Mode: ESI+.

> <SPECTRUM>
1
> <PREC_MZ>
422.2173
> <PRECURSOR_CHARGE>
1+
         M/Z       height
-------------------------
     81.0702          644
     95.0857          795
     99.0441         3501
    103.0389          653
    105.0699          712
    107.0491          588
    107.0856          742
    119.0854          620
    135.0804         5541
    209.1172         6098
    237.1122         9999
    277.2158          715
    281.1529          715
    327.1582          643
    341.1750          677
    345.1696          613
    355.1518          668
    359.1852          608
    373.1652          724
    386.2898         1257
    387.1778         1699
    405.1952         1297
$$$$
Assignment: Likely formula C22H28O7 ([M+NH4]+, ion C22H32NO7+). tR 463 s.

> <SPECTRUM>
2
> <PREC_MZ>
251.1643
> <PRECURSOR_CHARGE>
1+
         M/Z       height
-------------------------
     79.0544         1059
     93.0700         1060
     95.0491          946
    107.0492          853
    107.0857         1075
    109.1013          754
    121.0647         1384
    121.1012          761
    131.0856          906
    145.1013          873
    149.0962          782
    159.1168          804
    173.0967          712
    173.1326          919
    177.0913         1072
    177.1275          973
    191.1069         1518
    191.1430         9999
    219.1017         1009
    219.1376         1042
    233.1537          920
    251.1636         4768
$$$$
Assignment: Ion formula C15H23O3+; adduct and structure open. tR 465 s.

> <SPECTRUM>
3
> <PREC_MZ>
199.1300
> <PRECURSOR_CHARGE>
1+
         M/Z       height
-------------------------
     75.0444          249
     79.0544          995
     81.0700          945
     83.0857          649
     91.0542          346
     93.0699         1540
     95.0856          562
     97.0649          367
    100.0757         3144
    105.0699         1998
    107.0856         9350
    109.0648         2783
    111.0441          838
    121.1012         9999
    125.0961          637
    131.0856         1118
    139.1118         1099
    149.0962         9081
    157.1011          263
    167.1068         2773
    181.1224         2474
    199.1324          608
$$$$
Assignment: Ion formula C11H19O3+; adduct and structure open. tR 466 s.

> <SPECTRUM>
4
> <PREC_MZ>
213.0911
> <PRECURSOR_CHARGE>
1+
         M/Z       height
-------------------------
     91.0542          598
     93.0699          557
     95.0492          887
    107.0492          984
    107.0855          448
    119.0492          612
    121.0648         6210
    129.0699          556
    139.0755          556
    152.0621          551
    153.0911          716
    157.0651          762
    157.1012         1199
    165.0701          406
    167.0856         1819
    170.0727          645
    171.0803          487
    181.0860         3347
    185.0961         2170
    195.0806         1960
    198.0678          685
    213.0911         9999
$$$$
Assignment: Ion formula C14H13O2+; adduct and structure open. tR 466 s.

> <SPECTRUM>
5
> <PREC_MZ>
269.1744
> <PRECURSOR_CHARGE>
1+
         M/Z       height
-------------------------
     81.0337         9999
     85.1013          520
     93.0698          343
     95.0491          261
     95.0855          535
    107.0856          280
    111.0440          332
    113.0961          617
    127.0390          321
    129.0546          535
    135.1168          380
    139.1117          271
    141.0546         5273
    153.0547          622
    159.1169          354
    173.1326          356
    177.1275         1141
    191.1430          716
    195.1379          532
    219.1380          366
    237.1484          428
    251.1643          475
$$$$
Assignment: Ion formula C15H25O4+; adduct and structure open. tR 469 s.

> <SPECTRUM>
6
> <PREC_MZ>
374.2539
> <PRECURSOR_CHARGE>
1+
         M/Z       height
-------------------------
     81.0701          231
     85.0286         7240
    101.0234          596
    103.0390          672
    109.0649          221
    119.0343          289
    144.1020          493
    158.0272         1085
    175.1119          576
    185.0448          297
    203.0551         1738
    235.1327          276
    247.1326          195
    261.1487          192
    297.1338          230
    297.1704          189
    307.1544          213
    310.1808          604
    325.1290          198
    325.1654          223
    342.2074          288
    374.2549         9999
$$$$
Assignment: Fragments are those of a acylcarnitine. Mass fits CAR 12:1;O2, C19H35NO6, as [M+H]+. tR 470 s.

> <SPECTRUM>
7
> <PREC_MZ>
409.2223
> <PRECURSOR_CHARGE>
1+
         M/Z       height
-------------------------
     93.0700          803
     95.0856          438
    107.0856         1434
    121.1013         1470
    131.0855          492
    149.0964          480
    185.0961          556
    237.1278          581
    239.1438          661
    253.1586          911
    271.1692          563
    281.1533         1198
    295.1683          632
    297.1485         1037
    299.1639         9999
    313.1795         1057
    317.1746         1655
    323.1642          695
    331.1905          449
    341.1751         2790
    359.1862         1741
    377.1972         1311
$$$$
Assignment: Likely formula C22H32O7 ([M+H]+, ion C22H33O7+). tR 471 s.

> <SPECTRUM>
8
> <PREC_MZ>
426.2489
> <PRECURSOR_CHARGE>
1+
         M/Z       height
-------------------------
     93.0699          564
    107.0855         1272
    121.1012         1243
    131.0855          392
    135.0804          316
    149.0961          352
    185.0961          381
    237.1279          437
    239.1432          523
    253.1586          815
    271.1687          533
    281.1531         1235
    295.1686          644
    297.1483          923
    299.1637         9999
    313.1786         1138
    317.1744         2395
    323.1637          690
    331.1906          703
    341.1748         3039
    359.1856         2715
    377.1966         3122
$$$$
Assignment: Likely formula C22H32O7 ([M+NH4]+, ion C22H36NO7+). tR 473 s.

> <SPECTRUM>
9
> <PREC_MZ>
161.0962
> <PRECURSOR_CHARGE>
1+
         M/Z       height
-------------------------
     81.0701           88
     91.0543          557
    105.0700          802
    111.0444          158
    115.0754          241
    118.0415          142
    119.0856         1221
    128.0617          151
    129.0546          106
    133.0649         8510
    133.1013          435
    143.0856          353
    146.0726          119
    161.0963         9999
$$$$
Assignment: Ion formula C11H13O+; adduct and structure open. tR 474 s.

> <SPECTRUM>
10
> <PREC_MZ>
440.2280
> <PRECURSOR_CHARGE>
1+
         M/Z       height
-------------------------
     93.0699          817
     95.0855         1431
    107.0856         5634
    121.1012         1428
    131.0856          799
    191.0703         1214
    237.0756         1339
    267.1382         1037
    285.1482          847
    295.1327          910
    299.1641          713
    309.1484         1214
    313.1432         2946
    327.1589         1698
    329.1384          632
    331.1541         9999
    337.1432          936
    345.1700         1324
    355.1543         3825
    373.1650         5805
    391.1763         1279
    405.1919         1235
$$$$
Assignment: Likely formula C22H30O8 ([M+NH4]+, ion C22H34NO8+). tR 474 s.

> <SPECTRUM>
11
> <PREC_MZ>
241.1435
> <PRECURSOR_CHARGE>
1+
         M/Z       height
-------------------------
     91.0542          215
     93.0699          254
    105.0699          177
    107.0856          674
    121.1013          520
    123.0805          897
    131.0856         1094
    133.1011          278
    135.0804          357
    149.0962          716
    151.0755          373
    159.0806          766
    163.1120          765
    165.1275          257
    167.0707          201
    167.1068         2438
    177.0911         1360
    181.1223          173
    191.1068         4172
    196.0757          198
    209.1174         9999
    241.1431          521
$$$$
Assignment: Likely formula C13H20O4 ([M+H]+, ion C13H21O4+). tR 474 s.

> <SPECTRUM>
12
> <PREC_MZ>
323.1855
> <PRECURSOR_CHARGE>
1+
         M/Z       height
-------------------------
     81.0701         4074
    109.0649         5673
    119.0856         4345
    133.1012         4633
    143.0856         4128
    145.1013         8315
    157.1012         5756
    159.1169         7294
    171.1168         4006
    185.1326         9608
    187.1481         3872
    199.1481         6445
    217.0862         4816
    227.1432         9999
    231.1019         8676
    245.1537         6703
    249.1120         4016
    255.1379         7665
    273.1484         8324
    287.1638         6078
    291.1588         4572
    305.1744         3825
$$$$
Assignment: Likely formula C18H26O5 ([M+H]+, ion C18H27O5+). tR 476 s.

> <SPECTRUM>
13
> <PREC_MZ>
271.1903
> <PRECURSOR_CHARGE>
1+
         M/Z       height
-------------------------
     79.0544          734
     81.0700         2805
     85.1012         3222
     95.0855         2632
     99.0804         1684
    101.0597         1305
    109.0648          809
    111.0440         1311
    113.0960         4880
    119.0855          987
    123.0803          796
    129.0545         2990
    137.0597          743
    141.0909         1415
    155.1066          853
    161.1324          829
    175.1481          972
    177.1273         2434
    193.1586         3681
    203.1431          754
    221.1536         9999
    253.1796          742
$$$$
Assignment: Likely formula C15H26O4 ([M+H]+, ion C15H27O4+). tR 479 s.

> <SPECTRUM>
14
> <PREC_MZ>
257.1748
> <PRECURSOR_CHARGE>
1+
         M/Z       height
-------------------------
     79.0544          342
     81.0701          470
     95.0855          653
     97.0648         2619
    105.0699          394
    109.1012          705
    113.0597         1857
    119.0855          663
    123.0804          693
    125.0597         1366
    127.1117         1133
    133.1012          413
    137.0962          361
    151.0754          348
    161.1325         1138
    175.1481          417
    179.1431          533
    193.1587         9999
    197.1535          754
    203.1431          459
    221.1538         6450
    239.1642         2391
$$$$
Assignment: Ion formula C14H25O4+; adduct and structure open. tR 479 s.

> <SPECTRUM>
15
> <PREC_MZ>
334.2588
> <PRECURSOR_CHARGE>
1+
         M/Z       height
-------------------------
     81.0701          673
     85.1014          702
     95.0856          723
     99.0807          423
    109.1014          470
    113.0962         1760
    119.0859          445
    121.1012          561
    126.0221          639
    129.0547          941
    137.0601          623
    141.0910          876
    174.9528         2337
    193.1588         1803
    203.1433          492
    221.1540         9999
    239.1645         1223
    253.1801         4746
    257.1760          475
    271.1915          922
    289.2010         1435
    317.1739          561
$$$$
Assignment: Likely formula C17H32O5 ([M+NH4]+, ion C17H36NO5+). tR 480 s.

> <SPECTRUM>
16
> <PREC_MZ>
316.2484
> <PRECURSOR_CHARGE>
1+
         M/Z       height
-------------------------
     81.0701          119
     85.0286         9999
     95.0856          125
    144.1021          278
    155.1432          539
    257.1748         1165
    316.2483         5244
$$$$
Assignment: CAR 10:0, C17H33NO4, [M+H]+; acylcarnitine by its class-specific fragments. tR 482 s.

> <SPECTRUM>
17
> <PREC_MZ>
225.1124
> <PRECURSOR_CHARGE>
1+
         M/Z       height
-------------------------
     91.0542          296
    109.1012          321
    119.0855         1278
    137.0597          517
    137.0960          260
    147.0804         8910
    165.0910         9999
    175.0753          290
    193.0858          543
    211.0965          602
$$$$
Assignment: Ion formula C12H17O4+; adduct and structure open. tR 483 s.

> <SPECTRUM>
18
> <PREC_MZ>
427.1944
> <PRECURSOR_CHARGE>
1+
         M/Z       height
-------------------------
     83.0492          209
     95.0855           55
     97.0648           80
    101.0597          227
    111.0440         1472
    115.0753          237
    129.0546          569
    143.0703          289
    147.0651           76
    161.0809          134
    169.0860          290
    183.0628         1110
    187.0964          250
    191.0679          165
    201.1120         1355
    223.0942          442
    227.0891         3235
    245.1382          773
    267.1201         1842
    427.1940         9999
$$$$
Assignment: Likely formula C19H32O9 ([M+Na]+, ion C19H32NaO9+). tR 484 s.

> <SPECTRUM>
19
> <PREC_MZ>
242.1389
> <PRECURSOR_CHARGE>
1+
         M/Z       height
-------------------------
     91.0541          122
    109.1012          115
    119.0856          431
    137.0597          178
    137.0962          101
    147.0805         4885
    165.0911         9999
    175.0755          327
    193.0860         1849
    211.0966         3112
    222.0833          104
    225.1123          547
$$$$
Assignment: Ion formula C12H20NO4+; adduct and structure open. tR 484 s.

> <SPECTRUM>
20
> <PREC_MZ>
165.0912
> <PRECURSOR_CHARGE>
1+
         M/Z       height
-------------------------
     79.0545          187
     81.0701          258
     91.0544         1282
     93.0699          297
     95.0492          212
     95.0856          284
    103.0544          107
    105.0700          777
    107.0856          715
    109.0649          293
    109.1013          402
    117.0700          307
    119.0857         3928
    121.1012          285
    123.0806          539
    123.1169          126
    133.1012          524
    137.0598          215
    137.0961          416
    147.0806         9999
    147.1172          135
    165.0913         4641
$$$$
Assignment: Ion formula C10H13O2+; adduct and structure open. Co-elutes with scan 17, which gives this ion as a fragment: possibly formed in the source. tR 484 s.

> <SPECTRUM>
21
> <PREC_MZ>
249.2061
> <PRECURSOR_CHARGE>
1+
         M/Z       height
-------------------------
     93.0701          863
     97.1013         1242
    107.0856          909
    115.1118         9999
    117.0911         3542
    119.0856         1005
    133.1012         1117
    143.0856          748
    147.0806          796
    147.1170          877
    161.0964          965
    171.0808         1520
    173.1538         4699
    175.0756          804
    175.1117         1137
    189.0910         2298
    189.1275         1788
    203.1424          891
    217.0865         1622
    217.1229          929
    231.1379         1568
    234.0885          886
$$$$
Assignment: Likely formula C13H28O4 ([M+H]+, ion C13H29O4+). Likely class: Organooxygen compounds. tR 486 s.

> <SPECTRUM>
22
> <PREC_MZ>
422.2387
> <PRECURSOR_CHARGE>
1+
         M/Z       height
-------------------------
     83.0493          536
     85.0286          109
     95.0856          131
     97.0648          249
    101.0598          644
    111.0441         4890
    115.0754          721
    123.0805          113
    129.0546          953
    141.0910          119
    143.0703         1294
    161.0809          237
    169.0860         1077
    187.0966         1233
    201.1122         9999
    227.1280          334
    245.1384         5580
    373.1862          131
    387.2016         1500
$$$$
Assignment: Likely formula C19H32O9 ([M+NH4]+, ion C19H36NO9+). tR 486 s.

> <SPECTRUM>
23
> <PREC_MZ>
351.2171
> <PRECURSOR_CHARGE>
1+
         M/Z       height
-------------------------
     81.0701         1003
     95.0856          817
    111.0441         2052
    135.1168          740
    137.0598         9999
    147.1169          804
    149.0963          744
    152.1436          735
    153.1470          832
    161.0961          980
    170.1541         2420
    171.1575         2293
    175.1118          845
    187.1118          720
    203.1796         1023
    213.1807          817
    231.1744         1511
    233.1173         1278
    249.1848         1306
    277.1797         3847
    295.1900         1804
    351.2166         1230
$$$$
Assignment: Ion formula C20H31O5+; adduct and structure open. tR 489 s.

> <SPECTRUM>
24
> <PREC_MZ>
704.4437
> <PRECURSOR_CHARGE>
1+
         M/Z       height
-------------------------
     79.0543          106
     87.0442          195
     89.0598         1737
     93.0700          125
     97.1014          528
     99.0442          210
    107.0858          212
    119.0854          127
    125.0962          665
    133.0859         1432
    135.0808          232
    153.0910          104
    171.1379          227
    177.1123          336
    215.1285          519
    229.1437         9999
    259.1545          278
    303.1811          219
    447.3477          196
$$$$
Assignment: Likely formula C32H62O15 ([M+NH4]+, ion C32H66NO15+). Likely class: Fatty Acyls. tR 489 s.
Possible structures for C32H62O15 [M+NH4]+ (probability): COC(=O)CCCCCCCC(=O)OCCOCCOCCOCCOCCOCCOCCOCCOCCOCCOCCO (in silico): 0.16 | something else: 0.84

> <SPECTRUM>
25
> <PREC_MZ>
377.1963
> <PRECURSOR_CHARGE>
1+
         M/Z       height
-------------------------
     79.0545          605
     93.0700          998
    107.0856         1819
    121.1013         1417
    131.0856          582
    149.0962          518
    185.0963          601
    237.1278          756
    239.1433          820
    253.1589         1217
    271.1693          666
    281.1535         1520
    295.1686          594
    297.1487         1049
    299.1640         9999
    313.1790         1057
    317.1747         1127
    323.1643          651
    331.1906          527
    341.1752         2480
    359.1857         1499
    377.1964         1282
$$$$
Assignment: Ion formula C21H29O6+; adduct and structure open. tR 491 s.

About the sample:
Source given for the study: environmental samples
Instrument: Q Exactive
Study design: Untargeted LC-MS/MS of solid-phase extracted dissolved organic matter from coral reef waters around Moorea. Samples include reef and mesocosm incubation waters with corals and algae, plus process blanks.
Setting: coral reef, Moorea
Extract: solid-phase extraction (PPL)
Material: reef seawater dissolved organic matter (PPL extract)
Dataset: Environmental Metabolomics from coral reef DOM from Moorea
